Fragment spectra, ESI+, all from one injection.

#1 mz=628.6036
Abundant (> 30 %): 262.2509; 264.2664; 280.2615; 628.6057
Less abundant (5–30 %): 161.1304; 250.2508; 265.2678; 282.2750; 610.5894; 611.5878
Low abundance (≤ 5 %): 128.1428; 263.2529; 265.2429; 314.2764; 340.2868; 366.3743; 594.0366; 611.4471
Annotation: [M+H-H2O]+ of Cer 42:3;O2, C42H79NO3 (rule-based lipid annotation). Sum composition; the individual chains are not resolved.
Peak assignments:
  628.6057: C42H78NO2+ precursor
  610.5894: C42H76NO+ (loss of H2O)

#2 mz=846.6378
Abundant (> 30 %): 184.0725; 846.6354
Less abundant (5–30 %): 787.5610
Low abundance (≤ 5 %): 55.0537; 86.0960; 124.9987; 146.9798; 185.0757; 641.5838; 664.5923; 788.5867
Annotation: Unknown.

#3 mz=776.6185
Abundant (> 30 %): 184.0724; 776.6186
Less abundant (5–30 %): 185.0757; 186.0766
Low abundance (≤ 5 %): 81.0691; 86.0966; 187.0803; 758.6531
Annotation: Fragments are those of a phosphatidylcholine. Mass fits PC 35:0, C43H86NO8P, as [M+H]+.
Peak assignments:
  776.6186: C43H87NO8P+ precursor
  184.0724: C5H15NO4P+

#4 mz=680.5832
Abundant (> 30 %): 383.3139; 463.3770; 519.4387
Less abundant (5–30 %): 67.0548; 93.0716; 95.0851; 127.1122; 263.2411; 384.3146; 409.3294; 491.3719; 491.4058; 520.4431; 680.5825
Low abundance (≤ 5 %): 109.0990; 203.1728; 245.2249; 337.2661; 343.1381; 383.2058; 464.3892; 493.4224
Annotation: [M+NH4]+ of TG 38:2, C41H74O6 (rule-based lipid annotation).
Peak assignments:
  680.5825: C41H78NO6+ precursor
  519.4387: C33H59O4+ (loss of C8H19NO2)
  493.4224: C31H57O4+ (loss of C10H21NO2)
  463.3770: C29H51O4+
  409.3294: C25H45O4+
  383.3139: C23H43O4+
  127.1122: C8H15O+
  95.0851: C7H11+
  67.0548: C5H7+

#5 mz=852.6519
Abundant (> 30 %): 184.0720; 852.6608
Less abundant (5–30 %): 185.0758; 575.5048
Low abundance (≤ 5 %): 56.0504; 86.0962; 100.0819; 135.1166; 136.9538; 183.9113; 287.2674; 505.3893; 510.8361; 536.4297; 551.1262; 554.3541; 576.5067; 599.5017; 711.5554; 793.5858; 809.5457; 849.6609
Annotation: Unknown.

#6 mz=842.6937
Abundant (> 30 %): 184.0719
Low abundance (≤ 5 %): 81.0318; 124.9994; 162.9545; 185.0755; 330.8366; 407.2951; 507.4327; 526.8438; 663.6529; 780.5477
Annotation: Not annotated.

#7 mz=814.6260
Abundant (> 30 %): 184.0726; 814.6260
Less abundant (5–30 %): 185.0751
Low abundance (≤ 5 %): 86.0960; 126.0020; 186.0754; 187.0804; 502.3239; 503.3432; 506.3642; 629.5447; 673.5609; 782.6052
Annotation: Likely formula C46H88NO8P ([M+H]+, ion C46H89NO8P+).
Peak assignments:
  814.6260: C46H89NO8P+ precursor
  184.0726: C5H15NO4P+

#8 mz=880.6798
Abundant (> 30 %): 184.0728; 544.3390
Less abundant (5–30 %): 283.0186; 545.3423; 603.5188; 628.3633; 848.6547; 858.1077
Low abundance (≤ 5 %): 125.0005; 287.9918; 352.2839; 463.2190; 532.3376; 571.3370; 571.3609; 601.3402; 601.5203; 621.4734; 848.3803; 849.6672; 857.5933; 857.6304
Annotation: The ion is best explained as C51H95NO8P+.
Peak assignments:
  544.3390: C28H51NO7P+
  184.0728: C5H15NO4P+

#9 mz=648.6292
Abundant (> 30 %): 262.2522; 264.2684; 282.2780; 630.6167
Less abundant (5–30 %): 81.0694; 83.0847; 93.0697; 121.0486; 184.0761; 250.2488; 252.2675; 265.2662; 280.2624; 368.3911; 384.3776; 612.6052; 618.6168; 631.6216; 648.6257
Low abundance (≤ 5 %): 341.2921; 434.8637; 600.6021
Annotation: [M+H]+ of Cer 42:2;O2, C42H81NO3 (rule-based lipid annotation).
Peak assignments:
  648.6257: C42H82NO3+ precursor
  630.6167: C42H80NO2+ (loss of H2O)
  618.6168: C41H80NO2+ (loss of CH2O)
  612.6052: C42H78NO+ (loss of 2 H2O)
  282.2780: C18H36NO+
  280.2624: C18H34NO+
  264.2684: C18H34N+
  262.2522: C18H32N+
  252.2675: C17H34N+
  93.0697: C7H9+
  83.0847: C6H11+
  81.0694: C6H9+

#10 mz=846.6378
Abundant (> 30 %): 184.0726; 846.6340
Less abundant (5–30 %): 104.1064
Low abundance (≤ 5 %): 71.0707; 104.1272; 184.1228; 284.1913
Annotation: Lipid: PC O-42:7 (C50H88NO7P, [M+H]+).
Peak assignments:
  846.6340: C50H89NO7P+ precursor
  184.0726: C5H15NO4P+
  104.1064: C5H14NO+

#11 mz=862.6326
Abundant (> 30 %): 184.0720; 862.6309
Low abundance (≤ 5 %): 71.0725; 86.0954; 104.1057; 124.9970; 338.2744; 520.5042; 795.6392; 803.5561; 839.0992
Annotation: Level 3: PC 42:6 | C50H88NO8P | [M+H]+.
Peak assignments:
  862.6309: C50H89NO8P+ precursor
  184.0720: C5H15NO4P+

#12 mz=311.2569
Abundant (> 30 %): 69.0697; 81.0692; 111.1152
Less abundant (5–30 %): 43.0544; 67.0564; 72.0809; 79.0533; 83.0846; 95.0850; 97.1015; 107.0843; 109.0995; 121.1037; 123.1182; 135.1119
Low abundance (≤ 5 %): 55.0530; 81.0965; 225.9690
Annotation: Ion formula C19H35O3+; adduct and structure open.
Peak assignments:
  107.0843: C8H11+
  97.1015: C7H13+
  95.0850: C7H11+
  83.0846: C6H11+
  81.0692: C6H9+
  79.0533: C6H7+
  69.0697: C5H9+
  43.0544: C3H7+

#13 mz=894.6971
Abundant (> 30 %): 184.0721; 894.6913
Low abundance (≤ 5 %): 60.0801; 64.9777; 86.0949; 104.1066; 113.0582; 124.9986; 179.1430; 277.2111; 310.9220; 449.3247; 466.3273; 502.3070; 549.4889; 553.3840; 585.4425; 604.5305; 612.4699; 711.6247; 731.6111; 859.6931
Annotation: Lipid: PC 44:4 (C52H96NO8P, [M+H]+). Sum composition; the individual chains are not resolved.
Peak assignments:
  894.6913: C52H97NO8P+ precursor
  184.0721: C5H15NO4P+

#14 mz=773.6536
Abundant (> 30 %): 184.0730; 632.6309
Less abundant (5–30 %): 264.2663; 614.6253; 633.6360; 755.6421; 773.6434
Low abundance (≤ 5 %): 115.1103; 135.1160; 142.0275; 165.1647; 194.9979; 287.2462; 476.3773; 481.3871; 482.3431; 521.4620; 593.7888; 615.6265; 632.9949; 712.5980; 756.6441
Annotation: Ion formula C44H90N2O6P+; adduct and structure open. Class: Organic phosphoric acids and derivatives.
Peak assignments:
  773.6434: C44H90N2O6P+ precursor
  755.6421: C44H88N2O5P+ (loss of H2O)
  712.5980: C42H83NO5P+ (loss of C2H7NO)
  632.6309: C42H82NO2+ (loss of C2H8NO4P)
  184.0730: C5H15NO4P+

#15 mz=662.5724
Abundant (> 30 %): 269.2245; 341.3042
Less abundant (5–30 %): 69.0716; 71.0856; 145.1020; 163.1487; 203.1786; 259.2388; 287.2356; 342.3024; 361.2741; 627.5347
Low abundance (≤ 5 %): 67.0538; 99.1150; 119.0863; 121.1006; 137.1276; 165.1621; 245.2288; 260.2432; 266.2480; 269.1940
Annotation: Lipid: DG 18:0_20:4 (C41H72O5, [M+NH4]+).
Peak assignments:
  627.5347: C41H71O4+ (loss of H2O + NH3)
  361.2741: C23H37O3+
  341.3042: C21H41O3+
  287.2356: C20H31O+
  203.1786: C15H23+
  163.1487: C12H19+
  71.0856: C5H11+
  67.0538: C5H7+

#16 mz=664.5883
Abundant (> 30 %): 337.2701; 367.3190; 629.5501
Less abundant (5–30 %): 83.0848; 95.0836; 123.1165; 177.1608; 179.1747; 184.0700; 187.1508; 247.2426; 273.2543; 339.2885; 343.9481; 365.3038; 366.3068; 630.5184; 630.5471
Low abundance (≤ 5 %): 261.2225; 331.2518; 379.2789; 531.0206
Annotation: Lipid: DG 38:3 (C41H74O5, [M+NH4]+).
Peak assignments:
  629.5501: C41H73O4+ (loss of H2O + NH3)
  367.3190: C23H43O3+
  365.3038: C23H41O3+
  339.2885: C21H39O3+
  123.1165: C9H15+
  83.0848: C6H11+

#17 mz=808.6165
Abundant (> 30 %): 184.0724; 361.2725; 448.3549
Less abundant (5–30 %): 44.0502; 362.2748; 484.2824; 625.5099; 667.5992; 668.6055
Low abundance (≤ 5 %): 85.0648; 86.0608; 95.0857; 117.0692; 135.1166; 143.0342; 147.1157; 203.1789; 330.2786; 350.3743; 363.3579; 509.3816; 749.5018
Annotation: Ion formula C47H87NO7P+; adduct and structure open. Class: Glycerophospholipids.
Peak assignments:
  667.5992: C45H79O3+ (loss of C2H8NO4P)
  484.2824: C25H43NO6P+
  448.3549: C24H51NO4P+
  361.2725: C23H37O3+
  203.1789: C15H23+
  184.0724: C5H15NO4P+
  95.0857: C7H11+
  86.0608: C4H8NO+
  44.0502: C2H6N+

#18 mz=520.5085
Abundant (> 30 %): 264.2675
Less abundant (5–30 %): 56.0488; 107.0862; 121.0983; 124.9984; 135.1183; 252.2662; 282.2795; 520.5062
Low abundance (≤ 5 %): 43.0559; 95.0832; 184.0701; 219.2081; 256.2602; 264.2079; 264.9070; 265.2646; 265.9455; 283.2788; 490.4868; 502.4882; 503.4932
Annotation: Head-group and chain ions give ceramide: Cer 18:1;O2/16:0, C34H67NO3, [M+H-H2O]+.
Peak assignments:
  520.5062: C34H66NO2+ precursor
  282.2795: C18H36NO+
  264.2675: C18H34N+
  107.0862: C8H11+
  56.0488: C3H6N+

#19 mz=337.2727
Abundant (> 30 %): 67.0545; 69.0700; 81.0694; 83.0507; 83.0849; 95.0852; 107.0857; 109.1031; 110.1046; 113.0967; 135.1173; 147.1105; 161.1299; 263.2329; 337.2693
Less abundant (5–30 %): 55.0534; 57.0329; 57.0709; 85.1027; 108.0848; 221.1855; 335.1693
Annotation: Ion formula C21H37O3+; adduct and structure open.
Peak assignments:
  337.2693: C21H37O3+ precursor
  135.1173: C10H15+
  113.0967: C7H13O+
  107.0857: C8H11+
  95.0852: C7H11+
  83.0849: C6H11+
  81.0694: C6H9+
  69.0700: C5H9+
  67.0545: C5H7+
  57.0329: C3H5O+
  55.0534: C4H7+

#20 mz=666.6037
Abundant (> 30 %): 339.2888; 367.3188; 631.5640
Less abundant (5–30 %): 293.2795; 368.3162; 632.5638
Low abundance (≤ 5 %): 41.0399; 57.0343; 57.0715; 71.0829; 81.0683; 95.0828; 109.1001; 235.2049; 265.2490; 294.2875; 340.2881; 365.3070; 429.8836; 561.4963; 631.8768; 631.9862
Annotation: Head-group and chain ions give diacylglycerol: DG 18:1_20:1, C41H76O5, [M+NH4]+.
Peak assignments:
  631.5640: C41H75O4+ (loss of H2O + NH3)
  368.3162: C22H42NO3+
  367.3188: C23H43O3+
  339.2888: C21H39O3+

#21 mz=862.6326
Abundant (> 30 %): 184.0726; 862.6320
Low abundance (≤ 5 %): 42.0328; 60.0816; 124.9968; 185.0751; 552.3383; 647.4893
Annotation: phosphatidylcholine; PC 42:6; C50H88NO8P; [M+H]+.
Peak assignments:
  862.6320: C50H89NO8P+ precursor
  184.0726: C5H15NO4P+
  60.0816: C3H10N+

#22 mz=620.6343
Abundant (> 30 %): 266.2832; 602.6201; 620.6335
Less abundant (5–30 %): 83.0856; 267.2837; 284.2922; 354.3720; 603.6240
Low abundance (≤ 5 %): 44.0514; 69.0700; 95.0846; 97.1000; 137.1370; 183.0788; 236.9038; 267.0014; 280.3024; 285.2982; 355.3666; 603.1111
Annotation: Ion formula C41H82NO2+; adduct and structure open.
Structure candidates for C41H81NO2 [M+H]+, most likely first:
  CCCCCCCCCCCCCC=CC(O)C(C)NC(=O)CCCCCCCCCCCCCCCCCCCCCC (in silico), p=0.21
  something else, p=0.79
Peak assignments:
  620.6335: C41H82NO2+ precursor
  602.6201: C41H80NO+ (loss of H2O)
  354.3720: C23H48NO+
  266.2832: C18H36N+
  97.1000: C7H13+
  95.0846: C7H11+
  83.0856: C6H11+

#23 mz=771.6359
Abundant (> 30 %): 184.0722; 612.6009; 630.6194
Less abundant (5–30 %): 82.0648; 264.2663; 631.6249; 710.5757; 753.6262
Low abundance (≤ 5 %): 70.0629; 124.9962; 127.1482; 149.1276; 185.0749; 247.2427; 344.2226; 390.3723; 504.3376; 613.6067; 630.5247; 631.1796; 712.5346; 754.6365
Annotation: Ion formula C44H88N2O6P+; adduct and structure open. Class: Organic phosphoric acids and derivatives.
Peak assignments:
  753.6262: C44H86N2O5P+ (loss of H2O)
  630.6194: C42H80NO2+ (loss of C2H8NO4P)
  184.0722: C5H15NO4P+
  127.1482: C9H19+
  82.0648: C5H8N+

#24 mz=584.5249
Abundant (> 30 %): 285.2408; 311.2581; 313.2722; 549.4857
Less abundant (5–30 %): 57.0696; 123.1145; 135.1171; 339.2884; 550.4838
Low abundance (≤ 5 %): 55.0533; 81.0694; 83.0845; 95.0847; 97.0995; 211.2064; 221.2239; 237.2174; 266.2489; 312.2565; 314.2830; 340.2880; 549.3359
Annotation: Fragments are those of a diacylglycerol. Mass fits DG 32:1, C35H66O5, as [M+NH4]+. Sum composition; the individual chains are not resolved.
Peak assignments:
  550.4838: C34H64NO4+ (loss of CH6O)
  549.4857: C35H65O4+ (loss of H2O + NH3)
  339.2884: C21H39O3+
  313.2722: C19H37O3+
  311.2581: C19H35O3+
  285.2408: C17H33O3+
  135.1171: C10H15+
  95.0847: C7H11+
  57.0696: C4H9+
  55.0533: C4H7+

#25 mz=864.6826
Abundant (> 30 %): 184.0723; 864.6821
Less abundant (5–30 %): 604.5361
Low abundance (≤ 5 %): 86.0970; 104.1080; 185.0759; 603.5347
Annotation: The ion is best explained as C51H95NO7P+.
Peak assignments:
  864.6821: C51H95NO7P+ precursor
  184.0723: C5H15NO4P+

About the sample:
Sample origin: Homo sapiens
Mass spectrometer: 6545 Q-TOF LC/MS
Dataset: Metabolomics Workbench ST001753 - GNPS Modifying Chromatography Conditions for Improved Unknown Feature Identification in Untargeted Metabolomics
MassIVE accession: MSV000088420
